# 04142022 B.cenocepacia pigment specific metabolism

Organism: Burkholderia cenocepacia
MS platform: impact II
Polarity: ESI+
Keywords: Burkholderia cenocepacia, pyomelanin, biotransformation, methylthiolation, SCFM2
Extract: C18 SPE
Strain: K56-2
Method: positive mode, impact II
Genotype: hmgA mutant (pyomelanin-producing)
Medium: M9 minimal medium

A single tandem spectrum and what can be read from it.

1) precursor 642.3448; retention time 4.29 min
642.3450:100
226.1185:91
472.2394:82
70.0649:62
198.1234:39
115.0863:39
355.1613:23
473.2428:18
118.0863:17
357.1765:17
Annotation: C28H48N7O10+; most likely C28H47N7O10 as [M+H]+. No structure assigned. Estimated probability 0.93.
Peaks:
642.3450 C28H48N7O10+ (precursor)
472.2394 C20H34N5O8+
226.1185 C10H16N3O3+
198.1234 C9H16N3O2+
118.0863 C5H12NO2+
115.0863 C5H11N2O+
70.0649 C4H8N+
